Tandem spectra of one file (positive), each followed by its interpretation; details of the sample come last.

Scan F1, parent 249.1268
[72.0812,100] "C4H10N+"
[84.0436,18] "C4H6NO+"
[86.0967,24] "C5H12N+"
[102.0538,8] "C4H8NO2+"
[104.0538,36]
[110.0238,20] "C5H4NO2+"
[110.0719,30]
[113.1064,14] "C6H13N2+"
[116.0713,16] "C5H10NO2+"
[120.0820,17]
[130.0499,13] "C5H8NO3+"
[133.0309,38] "C5H9O2S+"
[141.1031,25]
[142.1034,13]
[150.0576,46] "C5H12NO2S+ loss of C5H9NO"
[152.0510,6]
[156.0796,11]
[156.1008,25] "C8H14NO2+ loss of C2H7NOS"
[166.0840,10]
[176.1168,7]
[184.0947,12]
[201.1244,9]
Assignment: Likely formula C10H20N2O3S ([M+H]+, ion C10H21N2O3S+). Class: Carboxylic acids and derivatives. It comes off at 0.6 min.

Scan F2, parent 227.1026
[70.0659,27] "C4H8N+ pyrrolinium (proline/pyrrolidine immonium)"
[71.0695,2]
[84.0447,95] "C4H6NO+ (*C1CCC(=O)N1)"
[85.0439,3]
[86.0956,3] "C5H12N+"
[110.0703,8]
[116.0701,100] "C5H10NO2+"
[117.0761,5]
[130.0883,4]
[156.0770,4]
[181.0964,22] "C9H13N2O2+ loss of CH2O2"
[209.0891,4]
[227.1013,4] "C10H15N2O4+ (precursor)"
Assignment: [M+H]+ of PyroGlu-Pro (C10H14N2O4); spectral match. O=C1CCC(C(=O)N2CCCC2C(=O)O)N1. Class: Organic acids and derivatives / Carboxylic acids and derivatives. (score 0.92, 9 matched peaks). It comes off at 0.6 min.

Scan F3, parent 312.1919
[70.0659,15] "C4H8N+"
[72.0812,4] "C4H10N+"
[98.0604,4]
[110.0708,3]
[116.0705,26] "C5H10NO2+"
[126.0552,2]
[129.1018,3]
[136.0759,8]
[156.0763,3]
[165.0555,3]
[169.1335,11] "C9H17N2O+"
[182.0811,3]
[197.1288,5] "C10H17N2O2+"
[213.1235,100] "C10H17N2O3+ loss of C5H9NO"
[214.1266,10]
Assignment: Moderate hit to Val-pro-pro, CC(C)C(N)C(=O)N1CCCC1C(=O)N1CCCC1C(=O)O; C15H25N3O4 as [M+H]+. The formula is firmer than the structure. (Polypeptides). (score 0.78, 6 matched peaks). It comes off at 0.5 min.

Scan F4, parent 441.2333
[70.0655,12] "C4H8N+"
[116.0699,21] "C5H10NO2+"
[169.1332,100] "C9H17N2O+"
[170.1366,11]
[181.0966,4]
[197.1280,46] "C10H17N2O2+"
[198.1317,5]
[201.1224,6] "C9H17N2O3+"
[209.0921,3]
[213.1235,5] "C10H17N2O3+"
[227.1020,60] "C10H15N2O4+"
[228.1049,7]
[229.1163,8] "C10H17N2O4+"
[245.1126,4] "C10H17N2O5+"
[298.1751,2]
[326.1705,27] "C15H24N3O5+"
[327.1728,4]
[441.2302,5] "C20H33N4O7+ (precursor)"
Assignment: Likely formula C20H32N4O7 ([M+H]+, ion C20H33N4O7+). Class: Polypeptides. It comes off at 1.1 min.
Ranked candidates for C20H32N4O7 [M+H]+: CC(C)C(NC(=O)C1CCCN1)C(=O)NC(CCC(=O)O)C(=O)N1CCCC1C(=O)O (in silico): 0.22; not listed: 0.78

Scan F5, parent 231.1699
[70.0656,18] "C4H8N+"
[72.0812,100] "C4H10N+"
[73.0844,3]
[86.0970,46] "C5H12N+"
[87.0963,3]
[110.0705,12]
[116.0705,6] "C5H10NO2+"
[132.1000,22]
[162.1023,3]
[185.1650,2]
[229.1522,2]
Assignment: Likely formula C11H22N2O3 ([M+H]+, ion C11H23N2O3+). Class: Carboxylic acids and derivatives. It comes off at 0.9 min.
Ranked candidates for C11H22N2O3 [M+H]+: Valylleucine, CC(C)CC(NC(=O)C(N)C(C)C)C(=O)O: 0.08; ValylIsoleucine, CCC(C)C(NC(=O)C(N)C(C)C)C(=O)O: 0.05; not listed: 0.87

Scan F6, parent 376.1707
[84.0445,16] "C4H6NO+"
[86.0960,15] "C5H12N+"
[88.0393,8] "C3H6NO2+"
[102.0550,25] "C4H8NO2+"
[116.0707,7] "C5H10NO2+"
[132.1021,24] "C6H14NO2+"
[133.0613,7] "C4H9N2O3+"
[136.0396,7] "C7H6NO2+"
[139.0509,8] "C6H7N2O2+"
[153.0651,6] "C7H9N2O2+"
[154.0489,20] "C7H8NO3+"
[157.0604,23] "C6H9N2O3+"
[167.0823,7] "C8H11N2O2+"
[172.0602,24] "C7H10NO4+"
[181.0605,53] "C8H9N2O3+"
[182.0457,8] "C8H8NO4+"
[197.1284,18] "C10H17N2O2+"
[199.0709,24] "C8H11N2O4+"
[217.0814,100] "C8H13N2O5+"
[218.0774,6] "C7H12N3O5+"
[243.1335,21] "C11H19N2O4+"
[245.0779,12] "C9H13N2O6+"
Assignment: Likely formula C15H25N3O8 ([M+H]+, ion C15H26N3O8+). Class: Polypeptides. It comes off at 1.1 min.
Ranked candidates for C15H25N3O8 [M+H]+: Asp-Glu-Leu, CC(C)CC(NC(=O)C(CCC(=O)O)NC(=O)C(N)CC(=O)O)C(=O)O: 0.10; Asp-Glu-Ile, CCC(C)C(NC(=O)C(CCC(=O)O)NC(=O)C(N)CC(=O)O)C(=O)O: 0.07; Glu-Asp-Ile, CCC(C)C(NC(=O)C(CC(=O)O)NC(=O)C(N)CCC(=O)O)C(=O)O: 0.04; not listed: 0.79

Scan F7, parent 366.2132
[84.0807,4] "C5H10N+"
[86.0959,3]
[93.0441,2]
[95.0605,2]
[110.0709,100] "C5H8N3+"
[111.0738,7]
[116.0712,11] "C5H10NO2+"
[129.1026,5] "C6H13N2O+"
[138.0657,11] "C6H8N3O+"
[166.0614,7] "C7H8N3O2+"
[178.1322,62] "C10H16N3+"
[179.1371,7]
[206.1297,10]
[209.0858,2]
[223.1552,97] "C11H19N4O+"
[224.1611,9]
[229.1495,3]
[234.1236,3]
[247.1094,7]
[251.1496,34] "C12H19N4O2+"
[252.1534,6]
[366.2124,2] "C17H28N5O4+ (precursor)"
Assignment: Likely formula C17H27N5O4 ([M+H]+, ion C17H28N5O4+). Class: Carboxylic acids and derivatives. It comes off at 1.2 min.
Ranked candidates for C17H27N5O4 [M+H]+: CC(C)CC(NC(=O)C(N)Cc1cnc[nH]1)C(=O)N1CCCC1C(=O)O: 0.44; CCC(C)C(NC(=O)C(N)Cc1cnc[nH]1)C(=O)N1CCCC1C(=O)O: 0.16; not listed: 0.40

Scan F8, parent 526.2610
[86.0962,9] "C5H12N+"
[110.0711,78] "C5H8N3+"
[111.0737,5]
[138.0659,5] "C6H8N3O+"
[156.0761,6] "C6H10N3O2+"
[159.0755,4]
[166.0599,4]
[169.0612,5] "C7H9N2O3+"
[181.1086,5] "C8H13N4O+"
[187.0709,12]
[209.1024,13]
[227.1136,100]
[228.1162,11]
[391.2068,8]
[397.2192,6] "C17H29N6O5+"
[409.2183,10] "C18H29N6O5+"
[419.2013,6] "C19H27N6O5+"
[437.2123,14] "C19H29N6O6+ loss of C3H7NO2"
[438.2173,5]
[508.2521,19] "C22H34N7O7+ loss of H2O"
[509.2532,6]
[526.2606,50] "C22H36N7O8+ (precursor)"
Assignment: Likely formula C22H35N7O8 ([M+H]+, ion C22H36N7O8+). Class: Polypeptides. It comes off at 0.8 min.
Ranked candidates for C22H35N7O8 [M+H]+: CCC(C)C(NC(=O)CNC(=O)C(N)CCC(=O)O)C(=O)NC(Cc1cnc[nH]1)C(=O)NC(C)C(=O)O (in silico): 0.14; CC(C)CC(NC(=O)CNC(=O)C(N)CCC(=O)O)C(=O)NC(Cc1cnc[nH]1)C(=O)NC(C)C(=O)O: 0.08; not listed: 0.78

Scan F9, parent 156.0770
[81.0454,4] "C4H5N2+ (*Cc1cnc[nH]1)"
[82.0525,16]
[83.0604,29] "C4H7N2+ (*Cc1cnc[nH]1)"
[84.0635,2]
[93.0444,29] "C5H5N2+ loss of CH5NO2"
[95.0606,9] "C5H7N2+ loss of CH3NO2"
[110.0713,100] "C5H8N3+ histidine immonium"
[111.0556,6] "C5H7N2O+ loss of CH3NO"
[111.0765,5]
Assignment: Neutral formula C6H9N3O2 ([M+H]+); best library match histidine, SMILES C(N)(Cc1cnc[nH]1)C(=O)O. (Organic acids and derivatives / Carboxylic acids and derivatives). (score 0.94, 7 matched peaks). It comes off at 0.3 min.

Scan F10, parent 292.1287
[91.0538,3]
[115.0516,3]
[118.0644,6] "C8H8N+"
[119.0501,3]
[120.0812,6]
[129.1030,4] "C6H13N2O+"
[130.0652,8] "C9H8N+"
[132.0806,11] "C9H10N+"
[136.0754,25] "C8H10NO+"
[142.0652,3]
[144.0800,12] "C10H10N+"
[146.0598,51] "C9H8NO+"
[147.0638,4]
[158.0820,2]
[159.0905,18] "C10H11N2+"
[170.0594,8] "C11H8NO+"
[188.0707,100] "C11H10NO2+"
[189.0743,10]
[205.0968,5] "C11H13N2O2+ loss of C3H5NO2"
Assignment: Composition C14H18N3O4+; not identified further. Class: Carboxylic acids and derivatives. It comes off at 1.5 min.
Ranked candidates for C14H17N3O4 [M+H]+: NC(CO)C(=O)NC(Cc1c[nH]c2ccccc12)C(=O)O: 0.30; Trp-Ser, NC(Cc1c[nH]c2ccccc12)C(=O)NC(CO)C(=O)O: 0.03; not listed: 0.67

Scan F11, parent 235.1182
[70.0649,3]
[82.0518,5]
[83.0601,3]
[93.0449,6] "C5H5N2+"
[95.0604,3]
[98.0596,3]
[110.0713,100] "C5H8N3+"
[111.0731,9]
[119.0693,4]
[129.0936,3]
[149.0686,3]
[162.1033,13]
[166.0609,6] "C7H8N3O2+ loss of C4H7N"
[190.0969,4]
[190.1242,3]
[207.1265,11]
[217.1090,6] "C11H13N4O+ loss of H2O"
[235.1186,53] "C11H15N4O2+ (precursor)"
Assignment: Composition C11H15N4O2+; not identified further. Class: Carboxylic acids and derivatives. It comes off at 1.1 min.

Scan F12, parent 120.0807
[77.0392,28] "C6H5+ loss of C2H5N"
[78.0430,3]
[91.0546,34] "C7H7+ loss of CH3N"
[92.0580,4]
[93.0696,3]
[95.0493,29]
[102.0461,10]
[103.0541,100] "C8H7+ loss of NH3"
[104.0580,12]
[105.0449,74]
[106.0480,7]
[117.0573,3]
[118.0653,10]
[120.0802,18]
Assignment: Composition C8H10N+; not identified further. It comes off at 0.5 min.

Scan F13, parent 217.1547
[70.0659,25] "C4H8N+"
[71.0680,2]
[72.0814,100] "C4H10N+"
[73.0848,8]
[116.0706,94] "C5H10NO2+"
[117.0743,6]
[118.0864,5] "C5H12NO2+ loss of C5H9NO"
Assignment: Likely formula C10H20N2O3 ([M+H]+, ion C10H21N2O3+). Class: Carboxylic acids and derivatives. It comes off at 0.5 min.
Ranked candidates for C10H20N2O3 [M+H]+: Valylvaline, CC(C)C(N)C(=O)NC(C(=O)O)C(C)C: 0.16; not listed: 0.84

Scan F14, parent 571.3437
[70.0662,3]
[127.0862,55] "C6H11N2O+"
[128.0900,4]
[155.0814,88] "C7H11N2O2+"
[156.0846,7]
[229.1544,47] "C11H21N2O3+"
[230.1577,5]
[240.1712,8]
[268.1671,6]
[269.1495,7]
[286.1757,100] "C13H24N3O4+"
[287.1783,16]
[288.1800,2]
[308.1581,7]
Assignment: Composition C26H47N6O8+; not identified further. Class: Polypeptides. It comes off at 1.0 min.

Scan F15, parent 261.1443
[84.0447,100] "C4H6NO+"
[85.0285,3]
[85.0471,4]
[86.0967,58] "C5H12N+"
[87.0997,2]
[102.0550,28] "C4H8NO2+"
[129.0655,5] "C5H9N2O2+"
[132.1018,61] "C6H14NO2+"
[133.1053,3]
[141.0663,4]
[152.1070,3]
[197.1286,44] "C10H17N2O2+ loss of CH2O2 + H2O"
[198.1308,4]
[243.1328,9] "C11H19N2O4+ loss of H2O"
Assignment: Composition C11H21N2O5+; not identified further. Class: Carboxylic acids and derivatives. It comes off at 0.7 min.

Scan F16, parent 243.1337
[70.0664,4]
[84.0448,100] "C4H6NO+"
[84.0799,5] "C5H10N+"
[86.0968,57] "C5H12N+"
[87.1013,3]
[88.0423,5]
[110.0238,3]
[110.0709,6]
[116.0681,3]
[129.0667,4] "C5H9N2O2+"
[129.1024,4]
[132.1016,35] "C6H14NO2+"
[133.1012,2] "C10H13+"
[141.0623,3]
[141.1027,7]
[152.1070,5] "C9H14NO+ loss of C2H5NO3"
[197.1296,12]
[197.1689,2]
[225.1550,4]
Assignment: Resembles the [M+H]+ spectrum of Pyroglutamylvaline (CC(C)C(NC(=O)C1CCC(=O)N1)C(=O)O, m/z 229.1183); the precursor differs by +CH2. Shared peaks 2, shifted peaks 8. So [M+H]+ of C11H18N2O4. Suggests one more CH2 (methylated form or homolog). Treat the relationship as a lead only. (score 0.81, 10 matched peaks). It comes off at 0.7 min.

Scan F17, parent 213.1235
[70.0657,100] "C4H8N+"
[71.0702,4]
[98.0603,5] "C5H8NO+"
[110.0725,9]
[116.0706,31] "C5H10NO2+ loss of C5H7NO"
[125.0707,37] "C6H9N2O+ loss of C4H8O2"
[126.0763,3]
[153.0638,4]
[156.0784,6]
[169.1329,3]
[195.0755,7]
[213.1229,9] "C10H17N2O3+ (precursor)"
Assignment: Likely formula C10H16N2O3 ([M+H]+, ion C10H17N2O3+). Class: Carboxylic acids and derivatives. It comes off at 0.4 min.
Ranked candidates for C10H16N2O3 [M+H]+: Pro-Pro, O=C(O)C1CCCN1C(=O)C1CCCN1: 0.22; not listed: 0.78

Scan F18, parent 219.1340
[60.0464,25]
[84.0814,2]
[86.0969,100] "C5H12N+"
[87.0978,4]
[104.0502,2]
[128.1040,4]
[130.0649,19] "C9H8N+ loss of H11NO4"
[132.0439,16]
[132.1014,43] "C6H14NO2+ loss of C3H5NO2"
[133.1092,2]
[157.0740,4]
[158.0604,21]
[172.0982,2]
[173.1292,16] "C8H17N2O2+ loss of CH2O2"
[219.1368,2]
Assignment: Likely formula C9H18N2O4 ([M+H]+, ion C9H19N2O4+). Class: Carboxylic acids and derivatives. It comes off at 0.6 min.
Ranked candidates for C9H18N2O4 [M+H]+: Serylleucine, CC(C)CC(NC(=O)C(N)CO)C(=O)O: 0.30; Ser-Ile, CCC(C)C(NC(=O)C(N)CO)C(=O)O: 0.06; not listed: 0.64

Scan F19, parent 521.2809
[86.0960,6] "C5H12N+"
[102.0550,4] "C4H8NO2+"
[110.0709,18] "C5H8N3+"
[116.0713,3]
[129.1037,2]
[132.1017,29] "C6H14NO2+"
[136.0757,4] "C8H10NO+"
[156.0762,2]
[197.1287,45] "C10H17N2O2+"
[198.1297,3]
[209.1035,3]
[215.1380,3]
[225.1221,6] "C11H17N2O3+"
[227.1134,20]
[243.1335,100] "C11H19N2O4+"
[244.1342,12]
[261.1436,22] "C11H21N2O5+"
[262.1480,3]
[279.1328,4] "C14H19N2O4+"
[391.2112,4]
[409.2172,3]
[508.2505,4]
Assignment: Composition C22H41N4O10+; not identified further. Class: Carboxylic acids and derivatives. It comes off at 0.7 min.

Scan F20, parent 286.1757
[70.0657,66] "C4H8N+"
[71.0691,2]
[86.0963,2] "C5H12N+"
[127.0863,100] "C6H11N2O+"
[128.0712,5]
[128.0895,7]
[154.0772,3]
[155.0813,31] "C7H11N2O2+"
[156.0826,2]
[183.1479,5] "C10H19N2O+"
[223.1434,3]
[229.1540,60] "C11H21N2O3+ loss of C2H3NO"
[230.1557,5]
[269.1495,4]
Assignment: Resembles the [M+H]+ spectrum of diprotin A (CCC(C)C(N)C(=O)N1CCCC1C(=O)NC(C(=O)O)C(C)CC, m/z 342.2387); the precursor differs by -C4H8. (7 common, 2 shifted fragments) Formula C13H23N3O4, [M+H]+. The formula is firmer than the structure. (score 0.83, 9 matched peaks). It comes off at 1.0 min.

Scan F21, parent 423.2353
[70.0660,6] "C4H8N+"
[110.0713,38] "C5H8N3+"
[111.0737,2]
[127.0865,56] "C6H11N2O+"
[128.0895,4]
[155.0816,51] "C7H11N2O2+"
[156.0771,100] "C6H10N3O2+"
[157.0794,7]
[183.1489,3]
[240.1700,2]
[250.1546,3]
[269.1610,5] "C12H21N4O3+"
[366.2135,3]
[423.2350,13] "C19H31N6O5+ (precursor)"
Assignment: Likely formula C19H30N6O5 ([M+H]+, ion C19H31N6O5+). Class: Polypeptides. It comes off at 0.4 min.
Ranked candidates for C19H30N6O5 [M+H]+: CC(C)CC(NC(=O)C1CCCN1C(=O)CN)C(=O)NC(Cc1cnc[nH]1)C(=O)O (in silico): 0.19; CCC(C)C(NC(=O)C1CCCN1C(=O)CN)C(=O)NC(Cc1cnc[nH]1)C(=O)O (in silico): 0.03; not listed: 0.78

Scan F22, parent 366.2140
[70.0656,8] "C4H8N+"
[83.0601,3]
[93.0444,3]
[110.0713,100] "C5H8N3+"
[111.0739,5]
[156.0770,53] "C6H10N3O2+"
[157.0783,3]
[162.1031,2]
[166.0609,3]
[183.1497,5] "C10H19N2O+"
[207.1239,4]
[217.1099,3]
[229.1547,40] "C11H21N2O3+"
[230.1598,4]
[235.1190,32] "C11H15N4O2+"
[236.1214,4]
[253.1294,15] "C11H17N4O3+"
[302.1974,5] "C16H24N5O+ loss of CH2O2 + H2O"
[330.1922,15] "C17H24N5O2+ loss of 2 H2O"
[331.1945,2]
[348.2039,10] "C17H26N5O3+ loss of H2O"
[366.2122,5] "C17H28N5O4+ (precursor)"
Assignment: Likely formula C17H27N5O4 ([M+H]+, ion C17H28N5O4+). It comes off at 0.4 min.
Ranked candidates for C17H27N5O4 [M+H]+: CC(C)CC(N)C(=O)N1CCCC1C(=O)NC(Cc1cnc[nH]1)C(=O)O: 0.49; CCC(C)C(N)C(=O)N1CCCC1C(=O)NC(Cc1cnc[nH]1)C(=O)O: 0.06; not listed: 0.45

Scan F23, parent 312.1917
[70.0655,38] "C4H8N+"
[72.0831,6]
[86.0977,4]
[110.0725,5]
[116.0710,75] "C5H10NO2+"
[117.0741,4]
[130.0888,4]
[149.0599,5]
[156.0748,4]
[169.1325,93] "C9H17N2O+"
[170.1346,11]
[197.1245,11]
[213.1236,100] "C10H17N2O3+ loss of C5H9NO"
[214.1280,9]
[215.1356,6]
Assignment: [M+H]+ of C15H25N3O4. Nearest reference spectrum Val-pro-pro, CC(C)C(N)C(=O)N1CCCC1C(=O)N1CCCC1C(=O)O; the fit is partial, so an isomer is as likely. Belongs to Organic Polymers / Polypeptides. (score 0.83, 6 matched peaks). It comes off at 1.0 min.

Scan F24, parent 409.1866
[132.0805,2]
[144.0801,4] "C10H10N+"
[146.0596,21] "C9H8NO+"
[147.0624,2]
[159.0912,5] "C10H11N2+"
[188.0704,100] "C11H10NO2+"
[189.0737,11]
[205.0969,21] "C11H13N2O2+"
[206.0997,2]
Assignment: Composition C22H25N4O4+; not identified further. Class: Indoles and derivatives. It comes off at 0.9 min.
Ranked candidates for C11H12N2O2 [2M+H]+: Tryptophan, NC(Cc1c[nH]c2ccccc12)C(=O)O: 0.30; not listed: 0.70

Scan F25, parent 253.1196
[60.0470,2]
[70.0665,7]
[84.0457,3]
[84.0806,14] "C5H10N+"
[103.0546,7]
[107.0492,4]
[110.0717,10]
[120.0807,100]
[121.0812,8]
[127.0859,5]
[129.1019,13] "C6H13N2O+"
[130.0499,5]
[131.0485,4] "C9H7O+"
[136.0759,6] "C8H10NO+"
[144.0802,4] "C10H10N+"
[149.0563,3] "C4H9N2O4+"
[155.0790,2]
[156.0785,5]
[162.0942,3]
[166.0863,24] "C9H12NO2+ loss of C3H5NO2"
[207.1117,4] "C11H15N2O2+ loss of CH2O2"
Assignment: [M+H]+ of C12H16N2O4. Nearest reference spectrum Ser-phe, NC(CO)C(=O)NC(Cc1ccccc1)C(=O)O; the fit is partial, so an isomer is as likely. (Organic acids and derivatives / Carboxylic acids and derivatives). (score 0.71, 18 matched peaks). It comes off at 0.8 min.

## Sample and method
Source given for the study: food metagenome
Acquired on: maXis
Material: food
Method: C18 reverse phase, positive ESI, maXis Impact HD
Extract: ethanol-water
Project: GFOP - Food - Plate1-26;28
MassIVE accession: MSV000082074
